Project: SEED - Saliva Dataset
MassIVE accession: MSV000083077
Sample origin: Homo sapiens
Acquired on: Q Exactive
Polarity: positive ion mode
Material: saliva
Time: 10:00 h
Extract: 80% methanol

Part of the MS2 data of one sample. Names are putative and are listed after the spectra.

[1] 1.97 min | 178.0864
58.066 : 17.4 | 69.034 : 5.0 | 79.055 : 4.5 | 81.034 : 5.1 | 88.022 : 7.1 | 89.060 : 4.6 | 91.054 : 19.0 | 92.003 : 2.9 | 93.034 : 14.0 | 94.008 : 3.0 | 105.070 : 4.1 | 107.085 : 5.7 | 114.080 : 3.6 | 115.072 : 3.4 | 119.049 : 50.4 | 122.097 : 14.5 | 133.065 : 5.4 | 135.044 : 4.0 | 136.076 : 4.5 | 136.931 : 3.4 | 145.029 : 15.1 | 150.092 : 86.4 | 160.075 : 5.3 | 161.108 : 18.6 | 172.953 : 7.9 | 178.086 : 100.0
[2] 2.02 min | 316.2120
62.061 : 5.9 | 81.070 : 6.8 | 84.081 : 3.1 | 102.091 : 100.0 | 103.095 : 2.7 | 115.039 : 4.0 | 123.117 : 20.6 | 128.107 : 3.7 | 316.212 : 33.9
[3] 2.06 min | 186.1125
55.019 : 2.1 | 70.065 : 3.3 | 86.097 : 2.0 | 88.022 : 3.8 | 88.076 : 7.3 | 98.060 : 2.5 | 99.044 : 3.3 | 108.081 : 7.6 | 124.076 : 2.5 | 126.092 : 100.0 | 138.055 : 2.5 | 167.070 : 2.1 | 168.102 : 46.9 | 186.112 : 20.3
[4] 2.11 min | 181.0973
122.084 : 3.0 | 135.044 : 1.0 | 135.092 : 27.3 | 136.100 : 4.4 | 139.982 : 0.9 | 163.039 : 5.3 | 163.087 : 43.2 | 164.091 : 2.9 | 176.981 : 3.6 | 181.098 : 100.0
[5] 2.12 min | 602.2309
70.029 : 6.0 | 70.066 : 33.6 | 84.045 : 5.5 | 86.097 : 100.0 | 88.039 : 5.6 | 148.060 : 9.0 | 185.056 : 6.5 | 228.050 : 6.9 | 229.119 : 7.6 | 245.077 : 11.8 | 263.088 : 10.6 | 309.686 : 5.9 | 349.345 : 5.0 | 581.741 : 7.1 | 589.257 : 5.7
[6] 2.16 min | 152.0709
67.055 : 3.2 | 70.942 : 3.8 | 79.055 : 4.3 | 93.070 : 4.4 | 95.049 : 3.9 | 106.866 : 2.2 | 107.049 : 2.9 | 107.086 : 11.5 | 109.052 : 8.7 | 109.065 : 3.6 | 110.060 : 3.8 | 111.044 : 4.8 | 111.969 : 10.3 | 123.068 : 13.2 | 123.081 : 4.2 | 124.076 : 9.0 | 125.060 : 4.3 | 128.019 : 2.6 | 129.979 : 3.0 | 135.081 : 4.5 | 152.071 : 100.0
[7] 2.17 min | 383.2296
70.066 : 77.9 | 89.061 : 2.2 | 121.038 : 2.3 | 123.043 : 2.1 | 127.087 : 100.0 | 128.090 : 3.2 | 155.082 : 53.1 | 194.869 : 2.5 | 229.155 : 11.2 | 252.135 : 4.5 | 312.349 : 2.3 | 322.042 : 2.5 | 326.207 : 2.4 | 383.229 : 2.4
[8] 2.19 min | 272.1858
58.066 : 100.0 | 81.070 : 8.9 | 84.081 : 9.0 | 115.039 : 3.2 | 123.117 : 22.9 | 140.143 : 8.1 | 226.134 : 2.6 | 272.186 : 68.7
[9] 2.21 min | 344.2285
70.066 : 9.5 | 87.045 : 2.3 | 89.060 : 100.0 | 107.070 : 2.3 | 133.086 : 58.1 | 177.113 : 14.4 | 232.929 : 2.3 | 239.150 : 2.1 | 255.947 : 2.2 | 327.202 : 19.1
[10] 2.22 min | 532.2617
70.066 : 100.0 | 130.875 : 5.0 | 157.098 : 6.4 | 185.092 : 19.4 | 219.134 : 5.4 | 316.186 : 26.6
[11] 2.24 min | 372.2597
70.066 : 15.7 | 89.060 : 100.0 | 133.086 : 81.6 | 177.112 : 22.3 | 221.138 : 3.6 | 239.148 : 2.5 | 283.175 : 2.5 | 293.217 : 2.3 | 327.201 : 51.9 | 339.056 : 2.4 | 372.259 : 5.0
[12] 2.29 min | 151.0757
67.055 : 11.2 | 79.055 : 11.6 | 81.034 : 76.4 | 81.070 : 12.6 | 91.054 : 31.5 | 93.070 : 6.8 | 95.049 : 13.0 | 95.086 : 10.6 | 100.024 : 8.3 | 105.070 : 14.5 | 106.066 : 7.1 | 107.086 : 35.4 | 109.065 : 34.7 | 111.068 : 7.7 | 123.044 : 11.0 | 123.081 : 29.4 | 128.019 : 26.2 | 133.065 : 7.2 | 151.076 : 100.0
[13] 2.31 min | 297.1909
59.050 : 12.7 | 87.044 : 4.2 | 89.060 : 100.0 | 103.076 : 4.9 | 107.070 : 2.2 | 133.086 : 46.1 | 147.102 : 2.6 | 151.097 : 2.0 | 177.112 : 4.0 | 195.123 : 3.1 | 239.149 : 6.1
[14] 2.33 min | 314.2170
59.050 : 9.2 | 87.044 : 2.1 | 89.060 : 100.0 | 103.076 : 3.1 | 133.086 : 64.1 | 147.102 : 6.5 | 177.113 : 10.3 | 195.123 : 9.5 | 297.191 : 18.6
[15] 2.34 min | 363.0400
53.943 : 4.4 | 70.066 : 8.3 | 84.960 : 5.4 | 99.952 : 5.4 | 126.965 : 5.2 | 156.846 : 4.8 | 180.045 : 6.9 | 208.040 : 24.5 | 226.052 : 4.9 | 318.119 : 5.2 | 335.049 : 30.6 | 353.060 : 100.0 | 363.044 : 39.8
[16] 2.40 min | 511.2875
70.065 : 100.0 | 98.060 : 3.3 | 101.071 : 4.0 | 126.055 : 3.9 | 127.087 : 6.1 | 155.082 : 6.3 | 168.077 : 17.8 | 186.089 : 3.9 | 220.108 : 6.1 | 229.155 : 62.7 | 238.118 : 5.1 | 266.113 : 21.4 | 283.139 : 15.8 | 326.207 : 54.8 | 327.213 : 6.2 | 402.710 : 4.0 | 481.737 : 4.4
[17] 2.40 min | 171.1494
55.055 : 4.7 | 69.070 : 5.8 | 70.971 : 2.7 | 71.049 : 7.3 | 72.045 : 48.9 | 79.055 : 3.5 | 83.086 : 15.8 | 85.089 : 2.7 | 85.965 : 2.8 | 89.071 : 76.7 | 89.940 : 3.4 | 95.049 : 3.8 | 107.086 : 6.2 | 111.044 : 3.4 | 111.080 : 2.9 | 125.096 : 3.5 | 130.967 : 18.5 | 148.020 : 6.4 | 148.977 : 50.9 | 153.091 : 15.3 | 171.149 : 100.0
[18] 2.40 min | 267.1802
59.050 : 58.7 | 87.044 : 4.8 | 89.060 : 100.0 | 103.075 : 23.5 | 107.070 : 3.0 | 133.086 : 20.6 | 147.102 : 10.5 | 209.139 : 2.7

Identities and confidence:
1 (178.0864): Composition C10H12NO2+; not identified further. (p = 1.00).
Peak formulas, by exact mass: 178.086: C10H12NO2+ precursor; 160.075: C10H10NO+ (loss of H2O); 150.092: C9H12NO+ (loss of CO); 136.076: C8H10NO+ (loss of C2H2O); 135.044: C8H7O2+ (loss of C2H5N); 133.065: C9H9O+ (loss of CH3NO); 122.097: C8H12N+ (loss of C2O2); 119.049: C8H7O+ (loss of C2H5NO); 107.085: C8H11+ (loss of C2HNO2); 105.070: C8H9+ (loss of C2H3NO2); 93.034: C6H5O+ (loss of C4H7NO); 91.054: C7H7+ (loss of C3H5NO2); 81.034: C5H5O+ (loss of C5H7NO); 79.055: C6H7+ (loss of C4H5NO2); 69.034: C4H5O+ (loss of C6H7NO); 58.066: C3H8N+ (loss of C7H4O2)
2 (316.2120): C16H30NO5+; most likely C16H29NO5 as [M+H]+. No structure assigned. Class: Fatty Acyls. (p = 0.91).
Structure candidates for C16H29NO5 [M+H]+, most likely first: 11% COC(=O)CCC(=O)OCCN1C(C)(C)CC(O)CC1(C)C; 3% CC1(C)CC(OC(=O)CCCC(=O)O)CC(C)(C)N1CCO (in silico); 3% COC(=O)CCC(=O)OC1CC(C)(C)N(CCO)C(C)(C)C1 (in silico); 83% not listed
Peak formulas, by exact mass: 316.212: C16H30NO5+ precursor; 123.117: C9H15+ (loss of C7H15NO5); 102.091: C5H12NO+; 81.070: C6H9+; 62.061: C2H8NO+
3 (186.1125): Composition C9H16NO3+; not identified further.
Peak formulas, by exact mass: 186.112: C9H16NO3+ precursor; 168.102: C9H14NO2+ (loss of H2O); 126.092: C7H12NO+ (loss of C2H4O2); 108.081: C7H10N+ (loss of C2H6O3); 88.076: C4H10NO+ (loss of C5H6O2)
4 (181.0973): Composition C9H13N2O2+; not identified further. (p = 1.00).
Peak formulas, by exact mass: 181.098: C9H13N2O2+ precursor; 163.087: C9H11N2O+ (loss of H2O); 136.100: C8H12N2+•; 135.092: C8H11N2+ (loss of CH2O2)
5 (602.2309): C24H36N5O13+; most likely C24H35N5O13 as [M+H]+. No structure assigned. Class: Polypeptides.
Peak formulas, by exact mass: 263.088: C9H15N2O7+; 245.077: C9H13N2O6+; 229.119: C10H17N2O4+; 185.056: C7H9N2O4+; 148.060: C5H10NO4+; 88.039: C3H6NO2+; 86.097: C5H12N+; 84.045: C4H6NO+; 70.066: C4H8N+; 70.029: C3H4NO+
6 (152.0709): Composition C8H10NO2+; not identified further.
Peak formulas, by exact mass: 152.071: C8H10NO2+ precursor; 125.060: C7H9O2+ (loss of HCN); 124.076: C7H10NO+ (loss of CO); 123.068: C7H9NO+•; 111.044: C6H7O2+ (loss of C2H3N); 110.060: C6H8NO+ (loss of C2H2O); 109.065: C7H9O+ (loss of HNCO); 109.052: C6H7NO+•; 107.049: C7H7O+ (loss of CH3NO); 95.049: C6H7O+ (loss of C2H3NO); 93.070: C7H9+ (loss of CHNO2); 79.055: C6H7+ (loss of C2H3NO2); 67.055: C5H7+ (loss of C3H3NO2)
7 (383.2296): C18H31N4O5+; most likely C18H30N4O5 as [M+H]+. No structure assigned. Class: Polypeptides.
Structure candidates for C18H30N4O5 [M+H]+, most likely first: 10% CC(C)CC(NC(=O)C1CCCN1C(=O)C1CCCN1C(=O)CN)C(=O)O (in silico); 6% CCC(C)C(NC(=O)C1CCCN1C(=O)C1CCCN1C(=O)CN)C(=O)O (in silico); 84% not listed
Peak formulas, by exact mass: 383.229: C18H31N4O5+ precursor; 252.135: C12H18N3O3+ (loss of C6H13NO2); 229.155: C11H21N2O3+ (loss of C7H10N2O2); 155.082: C7H11N2O2+; 127.087: C6H11N2O+; 70.066: C4H8N+
8 (272.1858): C14H26NO4+; most likely C14H25NO4 as [M+H]+. No structure assigned. Class: Fatty Acyls.
Structure candidates for C14H25NO4 [M+H]+, most likely first: 25% COC(=O)CCC(=O)OC1CC(C)(C)NC(C)(C)C1; 23% CC1(C)CC(OC(=O)CCCC(=O)O)CC(C)(C)N1; 4% CC(CC(=O)OC1CC(C)(C)NC(C)(C)C1)C(=O)O; 48% not listed
Peak formulas, by exact mass: 272.186: C14H26NO4+ precursor; 140.143: C9H18N+ (loss of C5H8O4); 123.117: C9H15+ (loss of C5H11NO4); 84.081: C5H10N+ (loss of C9H16O4); 81.070: C6H9+ (loss of C8H17NO4); 58.066: C3H8N+
9 (344.2285): Best structure, with high confidence: heptaethylene glycol, OCCOCCOCCOCCOCCOCCOCCO (C14H30O8, [M+NH4]+). Class: Organooxygen compounds. (p = 0.95).
Structure candidates for C14H30O8 [M+NH4]+, most likely first: 95% heptaethylene glycol, OCCOCCOCCOCCOCCOCCOCCO; 5% not listed
Peak formulas, by exact mass: 327.202: C14H31O8+ (loss of NH3); 177.113: C8H17O4+ (*CCOCCOCCOCCO); 133.086: C6H13O3+ (*CCOCCOCCO); 89.060: C4H9O2+ (*CCOCCO)
10 (532.2617): C22H38N5O10+; most likely C22H37N5O10 as [M+H]+. No structure assigned. Class: Polypeptides.
Peak formulas, by exact mass: 219.134: C9H19N2O4+; 185.092: C8H13N2O3+; 157.098: C7H13N2O2+; 70.066: C4H8N+
11 (372.2597): C16H38NO8+; most likely C16H34O8 as [M+NH4]+. No structure assigned. Class: Organooxygen compounds.
Structure candidates for C16H34O8 [M+NH4]+, most likely first: 20% CCOCCOCCOCCOCCOCCOCCOCCO; 80% not listed
Peak formulas, by exact mass: 372.259: C16H38NO8+ precursor; 327.201: C14H31O8+ (loss of C2H7N); 177.112: C8H17O4+ (loss of C8H21NO4); 133.086: C6H13O3+; 89.060: C4H9O2+
12 (151.0757): Composition C9H11O2+; not identified further.
Peak formulas, by exact mass: 151.076: C9H11O2+ precursor; 133.065: C9H9O+ (loss of H2O); 123.081: C8H11O+ (loss of CO); 123.044: C7H7O2+ (loss of C2H4); 109.065: C7H9O+ (loss of C2H2O); 107.086: C8H11+ (loss of CO2); 105.070: C8H9+ (loss of CH2O2); 95.086: C7H11+ (loss of C2O2); 95.049: C6H7O+ (loss of C3H4O); 93.070: C7H9+ (loss of C2H2O2); 91.054: C7H7+ (loss of C2H4O2); 81.070: C6H9+ (loss of C3H2O2); 81.034: C5H5O+ (loss of C4H6O); 79.055: C6H7+ (loss of C3H4O2); 67.055: C5H7+ (loss of C4H4O2)
13 (297.1909): Level 3: related to the [M+H]+ ion of Tetraethyleneglycol monobutyl ether, CCCCOCCOCCOCCOCCO, with +CH2O2 (+46.0055 Da). Likely C13H28O7, observed as [M+H]+. The formula is firmer than the structure. Possibly an in-source product of 14.
Peak formulas, by exact mass: 195.123: C8H19O5+ (loss of C5H10O2); 177.112: C8H17O4+ (loss of C5H12O3); 151.097: C6H15O4+ (loss of C7H14O3); 147.102: C7H15O3+ (loss of C6H14O4); 133.086: C6H13O3+ (loss of C7H16O4); 107.070: C4H11O3+ (loss of C9H18O4); 103.076: C5H11O2+ (loss of C8H18O5); 89.060: C4H9O2+; 87.044: C4H7O2+; 59.050: C3H7O+
14 (314.2170): C13H32NO7+; most likely C13H28O7 as [M+NH4]+. No structure assigned. Class: Organooxygen compounds. (p = 1.00).
Structure candidates for C13H28O7 [M+NH4]+, most likely first: 30% hexaethylene glycol monomethyl ether, COCCOCCOCCOCCOCCOCCO; 25% OCCCOCCOCCOCCOCCOCCO; 7% CC(O)COCCOCCOCCOCCOCCO; 38% not listed
Peak formulas, by exact mass: 297.191: C13H29O7+ (loss of NH3); 195.123: C8H19O5+ (loss of C5H13NO2); 147.102: C7H15O3+ (loss of C6H17NO4); 133.086: C6H13O3+ (loss of C7H19NO4); 89.060: C4H9O2+; 59.050: C3H7O+
15 (363.0400): No annotation.
16 (511.2875): C23H39N6O7+; most likely C23H38N6O7 as [M+H]+. No structure assigned. Class: Polypeptides.
Peak formulas, by exact mass: 266.113: C12H16N3O4+; 238.118: C11H16N3O3+; 229.155: C11H21N2O3+; 220.108: C11H14N3O2+; 168.077: C7H10N3O2+; 155.082: C7H11N2O2+; 127.087: C6H11N2O+; 101.071: C4H9N2O+; 70.065: C4H8N+
17 (171.1494): C9H19N2O+; most likely C9H18N2O as [M+H]+. No structure assigned.
Structure candidates for C9H18N2O [M+H]+, most likely first: 35% 3-Cyclohexyl-1,1-dimethylurea, CN(C)C(=O)NC1CCCCC1; 65% not listed
Peak formulas, by exact mass: 171.149: C9H19N2O+ precursor; 125.096: C8H13O+ (loss of CH6N2); 107.086: C8H11+ (loss of CH8N2O); 89.071: C3H9N2O+ (loss of C6H10); 83.086: C6H11+ (loss of C3H8N2O); 79.055: C6H7+ (loss of C3H12N2O); 72.045: C3H6NO+ (loss of C6H13N); 71.049: C4H7O+ (loss of C5H12N2); 69.070: C5H9+ (loss of C4H10N2O); 55.055: C4H7+ (loss of C5H12N2O)
18 (267.1802): Composition C12H27O6+; not identified further. Class: Organooxygen compounds. (p = 1.00).
Peak formulas, by exact mass: 147.102: C7H15O3+ (loss of C5H12O3); 133.086: C6H13O3+ (loss of C6H14O3); 103.075: C5H11O2+ (loss of C7H16O4); 89.060: C4H9O2+ (loss of C8H18O4); 87.044: C4H7O2+ (loss of C8H20O4); 59.050: C3H7O+
